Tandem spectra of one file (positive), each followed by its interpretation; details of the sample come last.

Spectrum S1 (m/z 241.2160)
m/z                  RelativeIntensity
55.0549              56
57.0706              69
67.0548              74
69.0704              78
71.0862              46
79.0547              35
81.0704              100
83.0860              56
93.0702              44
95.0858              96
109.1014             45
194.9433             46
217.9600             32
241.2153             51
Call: No annotation. Retention 0.6 min.

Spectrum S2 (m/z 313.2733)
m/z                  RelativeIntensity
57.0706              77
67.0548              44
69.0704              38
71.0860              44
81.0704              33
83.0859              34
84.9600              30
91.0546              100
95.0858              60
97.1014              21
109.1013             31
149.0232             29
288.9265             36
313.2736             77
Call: Ion formula C19H37O3+; adduct and structure open. Retention 0.7 min.
Fragment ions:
  313.2736 C19H37O3+ precursor
  109.1013 C8H13+
  97.1014 C7H13+
  95.0858 C7H11+
  91.0546 C7H7+
  83.0859 C6H11+
  81.0704 C6H9+
  71.0860 C5H11+
  69.0704 C5H9+
  67.0548 C5H7+
  57.0706 C4H9+

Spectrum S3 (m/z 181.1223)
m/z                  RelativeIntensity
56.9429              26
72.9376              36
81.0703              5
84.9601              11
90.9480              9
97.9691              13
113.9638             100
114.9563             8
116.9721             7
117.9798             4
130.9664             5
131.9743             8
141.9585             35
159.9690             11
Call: Unassigned. Retention 0.7 min.

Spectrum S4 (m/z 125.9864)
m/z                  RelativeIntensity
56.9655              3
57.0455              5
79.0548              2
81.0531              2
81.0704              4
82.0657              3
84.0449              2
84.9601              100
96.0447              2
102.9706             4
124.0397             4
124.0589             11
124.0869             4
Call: Unknown. Retention 0.8 min.

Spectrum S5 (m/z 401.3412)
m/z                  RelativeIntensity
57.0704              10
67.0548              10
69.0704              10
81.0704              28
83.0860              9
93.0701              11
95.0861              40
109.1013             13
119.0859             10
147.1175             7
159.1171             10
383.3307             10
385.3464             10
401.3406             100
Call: Ion formula C27H45O2+; adduct and structure open. Likely class: Steroids and steroid derivatives. Retention 0.8 min.
Fragment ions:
  401.3406 C27H45O2+ precursor
  383.3307 C27H43O+
  159.1171 C12H15+
  147.1175 C11H15+
  119.0859 C9H11+
  109.1013 C8H13+
  95.0861 C7H11+
  93.0701 C7H9+
  83.0860 C6H11+
  81.0704 C6H9+
  69.0704 C5H9+
  67.0548 C5H7+
  57.0704 C4H9+

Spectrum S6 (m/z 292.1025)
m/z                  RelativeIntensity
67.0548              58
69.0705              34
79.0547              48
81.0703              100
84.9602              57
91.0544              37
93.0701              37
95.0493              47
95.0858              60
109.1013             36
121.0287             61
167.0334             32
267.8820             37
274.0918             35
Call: Ion formula probably C11H18NO8+. Retention 0.8 min.
Fragment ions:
  274.0918 C11H16NO7+
  167.0334 C8H7O4+
  121.0287 C7H5O2+
  109.1013 C8H13+
  95.0858 C7H11+
  95.0493 C6H7O+
  93.0701 C7H9+
  91.0544 C7H7+
  81.0703 C6H9+
  79.0547 C6H7+
  69.0705 C5H9+
  67.0548 C5H7+

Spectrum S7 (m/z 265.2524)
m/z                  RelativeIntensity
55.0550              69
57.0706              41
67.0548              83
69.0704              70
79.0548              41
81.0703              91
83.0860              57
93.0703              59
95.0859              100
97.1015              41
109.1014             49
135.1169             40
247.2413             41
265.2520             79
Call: Ion formula C18H33O+; adduct and structure open. Likely class: Fatty Acyls. Retention 0.8 min.
Fragment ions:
  265.2520 C18H33O+ precursor
  135.1169 C10H15+
  109.1014 C8H13+
  97.1015 C7H13+
  95.0859 C7H11+
  93.0703 C7H9+
  83.0860 C6H11+
  81.0703 C6H9+
  79.0548 C6H7+
  69.0704 C5H9+
  67.0548 C5H7+
  57.0706 C4H9+
  55.0550 C4H7+

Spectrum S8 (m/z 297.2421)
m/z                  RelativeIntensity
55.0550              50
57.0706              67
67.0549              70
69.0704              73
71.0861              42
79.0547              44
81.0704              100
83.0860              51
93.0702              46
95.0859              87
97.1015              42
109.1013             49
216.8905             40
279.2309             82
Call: Ion formula C18H33O3+; adduct and structure open. Retention 0.8 min.
Fragment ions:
  109.1013 C8H13+
  97.1015 C7H13+
  95.0859 C7H11+
  93.0702 C7H9+
  83.0860 C6H11+
  81.0704 C6H9+
  79.0547 C6H7+
  71.0861 C5H11+
  69.0704 C5H9+
  67.0549 C5H7+
  57.0706 C4H9+
  55.0550 C4H7+

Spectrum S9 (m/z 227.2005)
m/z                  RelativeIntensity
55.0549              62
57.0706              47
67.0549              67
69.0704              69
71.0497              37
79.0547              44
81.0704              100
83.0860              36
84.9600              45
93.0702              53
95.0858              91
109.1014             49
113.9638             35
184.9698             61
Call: Ion C14H27O2+, likely [M+H]+ of C14H26O2; structure open. Retention 0.9 min.
Fragment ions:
  109.1014 C8H13+
  95.0858 C7H11+
  93.0702 C7H9+
  83.0860 C6H11+
  81.0704 C6H9+
  79.0547 C6H7+
  71.0497 C4H7O+
  69.0704 C5H9+
  67.0549 C5H7+
  57.0706 C4H9+
  55.0549 C4H7+

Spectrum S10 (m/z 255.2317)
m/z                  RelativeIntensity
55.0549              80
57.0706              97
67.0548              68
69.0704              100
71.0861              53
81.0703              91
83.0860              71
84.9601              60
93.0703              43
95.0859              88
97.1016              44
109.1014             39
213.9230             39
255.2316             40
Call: Ion formula C16H31O2+; adduct and structure open. Retention 0.9 min.
Fragment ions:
  255.2316 C16H31O2+ precursor
  109.1014 C8H13+
  97.1016 C7H13+
  95.0859 C7H11+
  93.0703 C7H9+
  83.0860 C6H11+
  81.0703 C6H9+
  71.0861 C5H11+
  69.0704 C5H9+
  67.0548 C5H7+
  57.0706 C4H9+
  55.0549 C4H7+

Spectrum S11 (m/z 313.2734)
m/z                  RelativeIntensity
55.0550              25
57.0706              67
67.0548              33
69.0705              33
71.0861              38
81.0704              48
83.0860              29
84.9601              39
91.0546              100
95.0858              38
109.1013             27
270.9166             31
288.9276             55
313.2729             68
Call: Ion formula C19H37O3+; adduct and structure open. Retention 0.9 min.
Fragment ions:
  313.2729 C19H37O3+ precursor
  109.1013 C8H13+
  95.0858 C7H11+
  91.0546 C7H7+
  83.0860 C6H11+
  81.0704 C6H9+
  71.0861 C5H11+
  69.0705 C5H9+
  67.0548 C5H7+
  57.0706 C4H9+
  55.0550 C4H7+

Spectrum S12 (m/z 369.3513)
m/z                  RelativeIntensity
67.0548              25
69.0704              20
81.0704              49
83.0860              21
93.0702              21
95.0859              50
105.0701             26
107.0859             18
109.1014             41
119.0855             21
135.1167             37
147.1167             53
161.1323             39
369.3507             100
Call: Ion formula C27H45+; adduct and structure open. Likely class: Steroids and steroid derivatives. Retention 0.9 min.
Fragment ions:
  369.3507 C27H45+ precursor
  161.1323 C12H17+
  147.1167 C11H15+
  135.1167 C10H15+
  119.0855 C9H11+
  109.1014 C8H13+
  107.0859 C8H11+
  105.0701 C8H9+
  95.0859 C7H11+
  93.0702 C7H9+
  83.0860 C6H11+
  81.0704 C6H9+
  69.0704 C5H9+
  67.0548 C5H7+

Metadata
Species: Mus musculus
Mass spectrometer: Q Exactive
Material: heart slices
Method: C8 column, positive mode, Q Exactive
Extract: dichloromethane-methanol (3:1)
Data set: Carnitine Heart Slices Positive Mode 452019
